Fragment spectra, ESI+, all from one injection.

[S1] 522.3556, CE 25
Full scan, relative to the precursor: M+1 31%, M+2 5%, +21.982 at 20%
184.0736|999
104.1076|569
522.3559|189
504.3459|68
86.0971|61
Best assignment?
Level 3: LPC 18:1 | C26H52NO7P | [M+H]+. Double-bond position and branching are not determined. It comes off at 112 s.
Peak assignments: 522.3559 precursor | 504.3459 C26H51NO6P+ loss of H2O | 184.0736 C5H15NO4P+ | 104.1076 C5H14NO+ | 86.0971 C5H12N+

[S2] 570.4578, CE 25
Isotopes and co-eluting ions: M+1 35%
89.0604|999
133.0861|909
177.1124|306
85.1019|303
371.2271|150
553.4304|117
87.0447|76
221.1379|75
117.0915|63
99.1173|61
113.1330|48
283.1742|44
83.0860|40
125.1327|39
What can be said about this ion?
Likely formula C29H60O9 ([M+NH4]+, ion C29H64NO9+). Likely class: Organooxygen compounds. (p = 0.93). It comes off at 104 s.
Possible structures for C29H60O9 [M+NH4]+ (probability): CCCCCCCCCCCC(C)OCCOCCOCCOCCOCCOCCOCCOCCO: 26% | CCCCCCCCCCCCCOCCOCCOCCOCCOCCOCCOCCOCCO: 14% | CCCCCCCCCCC(CC)OCCOCCOCCOCCOCCOCCOCCOCCO (in silico): 4% | CCCCCCC(CCCCCC)OCCOCCOCCOCCOCCOCCOCCOCCO (in silico): 3% | other: 53%
Peak assignments: 177.1124 C8H17O4+ | 133.0861 C6H13O3+ | 117.0915 C6H13O2+ | 113.1330 C8H17+ | 99.1173 C7H15+ | 89.0604 C4H9O2+ | 87.0447 C4H7O2+ | 85.1019 C6H13+ | 83.0860 C6H11+

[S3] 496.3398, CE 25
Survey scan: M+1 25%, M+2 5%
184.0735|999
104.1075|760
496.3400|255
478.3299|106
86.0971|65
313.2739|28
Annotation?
LPC 16:0, C24H50NO7P, [M+H]+; lysophosphatidylcholine by its class-specific fragments. It comes off at 106 s.
Peak assignments: 496.3400 precursor | 184.0735 C5H15NO4P+ | 104.1075 C5H14NO+ | 86.0971 C5H12N+

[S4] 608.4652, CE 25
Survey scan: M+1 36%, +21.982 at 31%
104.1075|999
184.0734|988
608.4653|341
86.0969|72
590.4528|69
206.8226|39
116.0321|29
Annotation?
lysophosphatidylcholine; LPC 24:0; C32H66NO7P; [M+H]+. The spectrum gives chain length, not branching or attachment site. It comes off at 400 s.
Peak assignments: 608.4653 precursor | 184.0734 C5H15NO4P+ | 104.1075 C5H14NO+ | 86.0969 C5H12N+

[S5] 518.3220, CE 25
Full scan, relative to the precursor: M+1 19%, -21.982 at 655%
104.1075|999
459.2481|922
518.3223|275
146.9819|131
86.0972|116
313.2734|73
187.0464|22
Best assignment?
C24H50NO7P, seen as [M+Na]+: LPC 16:0. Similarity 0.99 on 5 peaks. It comes off at 110 s.
Peak assignments: 518.3223 precursor | 146.9819 C2H5NaO4P+ | 104.1075 C5H14NO+ | 86.0972 C5H12N+

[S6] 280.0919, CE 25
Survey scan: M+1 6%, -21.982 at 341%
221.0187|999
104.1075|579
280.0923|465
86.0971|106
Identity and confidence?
[M+Na]+ of C8H20NO6P: Glycero-3-phosphocholine, C[N+](C)(C)CCOP(=O)([O-])OCC(O)CO. Likely class: Glycerophospholipids. (p = 0.98). It comes off at 47 s.
Possible structures for C8H20NO6P [M+Na]+ (probability): Glycero-3-phosphocholine, C[N+](C)(C)CCOP(=O)([O-])OCC(O)CO: 98% | other: 2%
Peak assignments: 280.0923 precursor | 221.0187 C5H11NaO6P+ loss of C3H9N | 104.1075 C5H14NO+ choline | 86.0971 C5H12N+

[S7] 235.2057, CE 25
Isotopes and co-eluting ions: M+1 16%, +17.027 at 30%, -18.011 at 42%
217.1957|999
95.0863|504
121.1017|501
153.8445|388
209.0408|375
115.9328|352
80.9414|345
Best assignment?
Composition C16H27O+; not identified further. (p = 0.91). It comes off at 9 s.
Possible structures for C16H26O [M+H]+ (probability): C=C1C2CC(CC2C2CCCC(O)C2)C1(C)C: 17% | 7-tert-butyl-1-ethenyl-2-oxadispiro[2.0.54.23]undecane, C=CC1OC12CCC21CCC(C(C)(C)C)CC1: 6% | 3-(1-adamantyl)-2,2-dimethylcyclobutan-1-ol, CC1(C)C(O)CC1C12CC3CC(CC(C3)C1)C2: 5% | CC(O)C1CC2CC1C1C3CC(C(C)C3C)C21: 4% | other: 68%
Peak assignments: 217.1957 C16H25+ loss of H2O | 121.1017 C9H13+ | 95.0863 C7H11+

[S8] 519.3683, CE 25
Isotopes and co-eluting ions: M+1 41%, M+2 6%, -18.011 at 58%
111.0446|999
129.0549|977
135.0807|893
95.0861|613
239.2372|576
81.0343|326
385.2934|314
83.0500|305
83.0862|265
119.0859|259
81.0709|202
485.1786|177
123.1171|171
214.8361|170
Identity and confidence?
Ion formula probably C31H51O6+. (p = 0.66). It comes off at 363 s.
Peak assignments: 239.2372 C16H31O+ | 135.0807 C9H11O+ | 129.0549 C6H9O3+ | 123.1171 C9H15+ | 119.0859 C9H11+ | 111.0446 C6H7O2+ | 95.0861 C7H11+ | 83.0862 C6H11+ | 83.0500 C5H7O+ | 81.0709 C6H9+ | 81.0343 C5H5O+

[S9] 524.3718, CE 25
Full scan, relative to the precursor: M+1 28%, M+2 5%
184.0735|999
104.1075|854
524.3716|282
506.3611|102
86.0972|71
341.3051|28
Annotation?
Level 3: LPC 18:0 | C26H54NO7P | [M+H]+. Branching and the place of the chain on the backbone are not determined. It comes off at 153 s.
Peak assignments: 524.3716 precursor | 184.0735 C5H15NO4P+ | 104.1075 C5H14NO+ | 86.0972 C5H12N+

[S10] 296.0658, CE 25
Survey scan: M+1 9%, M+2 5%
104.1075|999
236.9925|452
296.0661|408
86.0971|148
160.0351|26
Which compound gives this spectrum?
[M+K]+ of C8H20NO6P: Glycero-3-phosphocholine, C[N+](C)(C)CCOP(=O)([O-])OCC(O)CO. Likely class: Glycerophospholipids. (p = 0.95). It comes off at 52 s.
Possible structures for C8H20NO6P [M+K]+ (probability): Glycero-3-phosphocholine, C[N+](C)(C)CCOP(=O)([O-])OCC(O)CO: 95% | other: 5%
Peak assignments: 296.0661 precursor | 104.1075 C5H14NO+ choline | 86.0971 C5H12N+

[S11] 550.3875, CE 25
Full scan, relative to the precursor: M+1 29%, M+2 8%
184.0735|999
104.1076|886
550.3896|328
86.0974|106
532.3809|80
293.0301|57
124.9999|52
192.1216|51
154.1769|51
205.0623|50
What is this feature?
[M+H]+ of LPC 20:1, C28H56NO7P (rule-based lipid annotation). It comes off at 154 s.
Peak assignments: 550.3896 precursor | 184.0735 C5H15NO4P+ | 124.9999 C2H6O4P+ | 104.1076 C5H14NO+ | 86.0974 C5H12N+

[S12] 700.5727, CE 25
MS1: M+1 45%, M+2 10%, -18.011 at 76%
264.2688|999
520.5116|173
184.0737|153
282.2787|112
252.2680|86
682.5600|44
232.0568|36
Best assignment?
Lipid: HexCer 18:1;O2/16:0 (C40H77NO8, [M+H]+). It comes off at 401 s.
Peak assignments: 520.5116 C34H66NO2+

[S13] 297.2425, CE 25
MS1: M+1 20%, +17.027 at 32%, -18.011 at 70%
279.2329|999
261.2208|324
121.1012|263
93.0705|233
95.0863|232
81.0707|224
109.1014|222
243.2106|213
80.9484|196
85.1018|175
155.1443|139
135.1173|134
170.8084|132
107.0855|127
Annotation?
Composition C18H33O3+; not identified further. (p = 1.00). It comes off at 20 s.
Peak assignments: 279.2329 C18H31O2+ loss of H2O | 155.1443 C10H19O+ | 135.1173 C10H15+ | 121.1012 C9H13+ | 109.1014 C8H13+ | 107.0855 C8H11+ | 95.0863 C7H11+ | 93.0705 C7H9+ | 85.1018 C6H13+ | 81.0707 C6H9+

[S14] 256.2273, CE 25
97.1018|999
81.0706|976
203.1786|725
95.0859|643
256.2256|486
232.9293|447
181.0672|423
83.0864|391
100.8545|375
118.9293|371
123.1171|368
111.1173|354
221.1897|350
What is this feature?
Composition C15H30NO2+; not identified further. (p = 1.00). It comes off at 243 s.
Peak assignments: 256.2256 precursor | 123.1171 C9H15+ | 111.1173 C8H15+ | 97.1018 C7H13+ | 95.0859 C7H11+ | 83.0864 C6H11+ | 81.0706 C6H9+

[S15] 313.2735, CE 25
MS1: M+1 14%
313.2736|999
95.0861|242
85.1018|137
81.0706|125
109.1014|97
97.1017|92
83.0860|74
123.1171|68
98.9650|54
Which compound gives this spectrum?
Composition C19H37O3+; not identified further. Likely class: Glycerolipids. (p = 1.00). It comes off at 389 s.
Peak assignments: 313.2736 precursor | 123.1171 C9H15+ | 109.1014 C8H13+ | 97.1017 C7H13+ | 95.0861 C7H11+ | 85.1018 C6H13+ | 83.0860 C6H11+ | 81.0706 C6H9+

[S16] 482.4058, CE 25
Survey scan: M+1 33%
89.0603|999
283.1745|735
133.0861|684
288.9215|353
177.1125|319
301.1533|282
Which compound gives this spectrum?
Likely formula C25H52O7 ([M+NH4]+, ion C25H56NO7+). (p = 0.91). It comes off at 287 s.
Possible structures for C25H52O7 [M+NH4]+ (probability): CCCCCCCCCCCCCOCCOCCOCCOCCOCCOCCO: 28% | CCCCCCCCCCCC(C)OCCOCCOCCOCCOCCOCCO (in silico): 6% | other: 66%

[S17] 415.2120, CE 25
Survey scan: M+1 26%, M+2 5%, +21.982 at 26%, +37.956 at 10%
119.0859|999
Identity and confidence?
Ion formula probably C24H31O6+. (p = 0.71). It comes off at 161 s.
Possible structures for C24H32O7 [M+H-H2O]+ (probability): Schizandrin, COc1cc2c(c(OC)c1OC)-c1c(cc(OC)c(OC)c1OC)CC(C)(O)C(C)C2: 27% | other: 73%
Peak assignments: 119.0859 C9H11+

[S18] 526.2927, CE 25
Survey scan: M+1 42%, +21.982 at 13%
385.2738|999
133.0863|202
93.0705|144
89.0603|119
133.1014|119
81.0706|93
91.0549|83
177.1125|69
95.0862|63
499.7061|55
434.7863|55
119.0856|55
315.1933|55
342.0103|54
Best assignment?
Fragments are those of a lysophosphatidylethanolamine. Mass fits LPE 22:6, C27H44NO7P, as [M+H]+. It comes off at 82 s.
Peak assignments: 133.1014 C10H13+ | 119.0856 C9H11+ | 95.0862 C7H11+ | 93.0705 C7H9+ | 91.0549 C7H7+ | 81.0706 C6H9+

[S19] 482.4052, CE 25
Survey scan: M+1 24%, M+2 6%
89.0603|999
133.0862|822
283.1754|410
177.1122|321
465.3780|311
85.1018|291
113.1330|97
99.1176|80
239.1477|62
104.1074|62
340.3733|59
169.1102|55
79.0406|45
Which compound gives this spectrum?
Likely formula C25H52O7 ([M+NH4]+, ion C25H56NO7+). Likely class: Organooxygen compounds. (p = 0.97). It comes off at 109 s.
Possible structures for C25H52O7 [M+NH4]+ (probability): CCCCCCCCCCCCCOCCOCCOCCOCCOCCOCCO: 30% | CC(C)CCCCCCCCCCOCCOCCOCCOCCOCCOCCO: 12% | other: 58%
Peak assignments: 113.1330 C8H17+ | 99.1176 C7H15+ | 85.1018 C6H13+

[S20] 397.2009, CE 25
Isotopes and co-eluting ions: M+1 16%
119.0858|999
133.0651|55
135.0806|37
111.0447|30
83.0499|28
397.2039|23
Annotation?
Composition C24H29O5+; not identified further. (p = 0.96). It comes off at 108 s.
Peak assignments: 397.2039 precursor | 133.0651 C9H9O+ | 119.0858 C9H11+

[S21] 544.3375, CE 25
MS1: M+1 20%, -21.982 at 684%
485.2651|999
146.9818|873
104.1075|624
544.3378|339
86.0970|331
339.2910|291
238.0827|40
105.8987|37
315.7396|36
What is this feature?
Lipid LPC 18:1 (C26H52NO7P, [M+Na]+), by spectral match. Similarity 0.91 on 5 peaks. It comes off at 108 s.
Peak assignments: 544.3378 precursor | 485.2651 C23H43NaO7P+ loss of C3H9N | 339.2910 C21H39O3+ | 146.9818 C2H5NaO4P+ | 104.1075 C5H14NO+ | 86.0970 C5H12N+

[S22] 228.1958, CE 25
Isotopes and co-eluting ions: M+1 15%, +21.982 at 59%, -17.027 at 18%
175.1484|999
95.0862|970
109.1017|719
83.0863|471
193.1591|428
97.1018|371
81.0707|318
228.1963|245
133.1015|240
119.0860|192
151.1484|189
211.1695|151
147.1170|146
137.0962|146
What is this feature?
Composition C13H26NO2+; not identified further. Likely class: Fatty Acyls. (p = 1.00). It comes off at 176 s.
Peak assignments: 228.1963 precursor | 211.1695 C13H23O2+ loss of NH3 | 193.1591 C13H21O+ loss of H2O + NH3 | 175.1484 C13H19+ loss of 2 H2O + NH3 | 151.1484 C11H19+ loss of C2H7NO2 | 147.1170 C11H15+ loss of C2H11NO2 | 133.1015 C10H13+ loss of C3H13NO2 | 119.0860 C9H11+ | 109.1017 C8H13+ | 97.1018 C7H13+ | 95.0862 C7H11+ | 83.0863 C6H11+ | 81.0707 C6H9+

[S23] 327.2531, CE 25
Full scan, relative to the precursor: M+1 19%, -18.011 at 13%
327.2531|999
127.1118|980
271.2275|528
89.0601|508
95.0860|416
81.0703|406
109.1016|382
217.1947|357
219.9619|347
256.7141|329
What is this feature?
Composition C19H35O4+; not identified further. (p = 1.00). It comes off at 358 s.
Peak assignments: 327.2531 precursor | 271.2275 C16H31O3+ loss of C3H4O | 127.1118 C8H15O+ | 109.1016 C8H13+ | 95.0860 C7H11+ | 81.0703 C6H9+

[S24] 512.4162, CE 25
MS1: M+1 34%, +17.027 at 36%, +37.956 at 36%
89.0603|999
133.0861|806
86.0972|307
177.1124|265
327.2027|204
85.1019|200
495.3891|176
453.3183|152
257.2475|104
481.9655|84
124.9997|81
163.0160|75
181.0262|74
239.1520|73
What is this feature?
Composition C26H58NO8+; not identified further. Likely class: Organooxygen compounds. (p = 0.99). It comes off at 108 s.
Peak assignments: 327.2027 C14H31O8+ | 177.1124 C8H17O4+ | 133.0861 C6H13O3+ | 89.0603 C4H9O2+ | 85.1019 C6H13+

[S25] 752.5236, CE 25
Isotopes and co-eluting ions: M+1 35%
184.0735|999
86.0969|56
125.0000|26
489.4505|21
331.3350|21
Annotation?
phosphatidylcholine; PC 34:5; C42H74NO8P; [M+H]+. Only the total of carbons and double bonds is known. It comes off at 383 s.
Peak assignments: 184.0735 C5H15NO4P+ | 86.0969 C5H12N+

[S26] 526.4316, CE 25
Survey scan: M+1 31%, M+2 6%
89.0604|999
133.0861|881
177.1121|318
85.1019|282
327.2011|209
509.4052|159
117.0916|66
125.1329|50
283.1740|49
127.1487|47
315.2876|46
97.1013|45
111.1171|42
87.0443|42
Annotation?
Likely formula C27H56O8 ([M+NH4]+, ion C27H60NO8+). Likely class: Organooxygen compounds. (p = 0.96). It comes off at 107 s.
Possible structures for C27H56O8 [M+NH4]+ (probability): CCCCCCCCCCCCCOCCOCCOCCOCCOCCOCCOCCO: 19% | CCCCCCCCCCCC(C)OCCOCCOCCOCCOCCOCCOCCO (in silico): 10% | other: 71%
Peak assignments: 127.1487 C9H19+ | 125.1329 C9H17+ | 117.0916 C6H13O2+ | 111.1171 C8H15+ | 97.1013 C7H13+ | 87.0443 C4H7O2+ | 85.1019 C6H13+

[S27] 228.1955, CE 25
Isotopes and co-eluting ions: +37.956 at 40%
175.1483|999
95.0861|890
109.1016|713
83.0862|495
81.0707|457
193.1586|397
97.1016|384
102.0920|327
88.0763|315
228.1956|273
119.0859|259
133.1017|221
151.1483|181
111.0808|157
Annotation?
Composition C13H26NO2+; not identified further. Likely class: Fatty Acyls. (p = 1.00). It comes off at 55 s.
Peak assignments: 228.1956 precursor | 175.1483 C13H19+ loss of 2 H2O + NH3 | 151.1483 C11H19+ loss of C2H7NO2 | 133.1017 C10H13+ loss of C3H13NO2 | 119.0859 C9H11+ | 111.0808 C7H11O+ | 109.1016 C8H13+ | 102.0920 C5H12NO+ | 97.1016 C7H13+ | 95.0861 C7H11+ | 88.0763 C4H10NO+ | 83.0862 C6H11+ | 81.0707 C6H9+

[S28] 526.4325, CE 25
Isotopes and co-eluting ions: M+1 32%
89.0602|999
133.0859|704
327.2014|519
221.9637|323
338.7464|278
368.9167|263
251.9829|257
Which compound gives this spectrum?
Likely formula C27H56O8 ([M+NH4]+, ion C27H60NO8+). (p = 0.94). It comes off at 237 s.
Possible structures for C27H56O8 [M+NH4]+ (probability): CCCCCCCCCCCCCOCCOCCOCCOCCOCCOCCOCCO: 30% | CC(C)CCCCCCCCCCOCCOCCOCCOCCOCCOCCOCCO: 7% | CCCCCCCCCCCC(C)OCCOCCOCCOCCOCCOCCOCCO (in silico): 4% | other: 59%

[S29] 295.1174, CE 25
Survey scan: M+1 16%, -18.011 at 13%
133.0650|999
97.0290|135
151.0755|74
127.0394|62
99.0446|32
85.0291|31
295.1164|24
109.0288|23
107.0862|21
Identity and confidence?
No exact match. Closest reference: 1-O-trans-cinnamoyl-beta-D-glucopyranose, O=C(C=Cc1ccccc1)OC1OC(CO)C(O)C(O)C1O ([M+H-H2O]+ 293.1020), shifted by +2.0157 (+H2). Ion formula C15H19O6+. The link is tentative. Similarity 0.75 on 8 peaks. It comes off at 57 s.
Peak assignments: 295.1164 precursor | 151.0755 C9H11O2+ | 133.0650 C9H9O+ | 127.0394 C6H7O3+ | 99.0446 C5H7O2+ | 97.0290 C5H5O2+ | 85.0291 C4H5O2+

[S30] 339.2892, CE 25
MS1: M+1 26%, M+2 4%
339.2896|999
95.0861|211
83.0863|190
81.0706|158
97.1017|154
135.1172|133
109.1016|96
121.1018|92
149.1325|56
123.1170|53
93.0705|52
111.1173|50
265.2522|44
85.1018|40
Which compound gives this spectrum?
Composition C21H39O3+; not identified further. (p = 1.00). It comes off at 395 s.
Peak assignments: 339.2896 precursor | 149.1325 C11H17+ | 135.1172 C10H15+ | 123.1170 C9H15+ | 121.1018 C9H13+ | 111.1173 C8H15+ | 109.1016 C8H13+ | 97.1017 C7H13+ | 95.0861 C7H11+ | 93.0705 C7H9+ | 85.1018 C6H13+ | 83.0863 C6H11+ | 81.0706 C6H9+

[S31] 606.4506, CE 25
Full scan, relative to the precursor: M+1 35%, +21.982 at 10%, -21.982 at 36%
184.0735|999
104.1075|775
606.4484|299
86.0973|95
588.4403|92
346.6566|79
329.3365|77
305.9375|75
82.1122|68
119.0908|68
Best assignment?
[M+H]+ of LPC 24:1, C32H64NO7P (rule-based lipid annotation). The chain is known only by its carbons and double bonds. It comes off at 320 s.
Peak assignments: 606.4484 precursor | 588.4403 C32H63NO6P+ loss of H2O | 184.0735 C5H15NO4P+ | 104.1075 C5H14NO+ | 86.0973 C5H12N+

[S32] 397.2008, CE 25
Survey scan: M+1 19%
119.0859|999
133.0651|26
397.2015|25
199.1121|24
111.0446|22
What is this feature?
Composition C24H29O5+; not identified further. (p = 0.96). It comes off at 58 s.
Peak assignments: 397.2015 precursor | 119.0859 C9H11+

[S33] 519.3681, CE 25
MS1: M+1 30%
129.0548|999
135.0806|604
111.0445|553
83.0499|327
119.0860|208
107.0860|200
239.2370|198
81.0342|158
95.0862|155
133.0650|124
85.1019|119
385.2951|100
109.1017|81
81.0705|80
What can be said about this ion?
Ion formula probably C31H51O6+. (p = 0.66). It comes off at 392 s.
Peak assignments: 135.0806 C9H11O+ | 133.0650 C9H9O+ | 129.0548 C6H9O3+ | 119.0860 C9H11+ | 111.0445 C6H7O2+ | 109.1017 C8H13+ | 107.0860 C8H11+ | 95.0862 C7H11+ | 85.1019 C6H13+ | 83.0499 C5H7O+ | 81.0705 C6H9+ | 81.0342 C5H5O+

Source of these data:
Sample origin: Homo sapiens
Instrument: Thermo Q Exactive Orbitrap
This injection: genotype: STBD1 knockdown (shSTBD1); extract: methanol-chloroform lipid extraction; method: positive ion mode; strain: RCC4; medium: DMEM with 10% fetal bovine serum; material: renal cancer cells
Title: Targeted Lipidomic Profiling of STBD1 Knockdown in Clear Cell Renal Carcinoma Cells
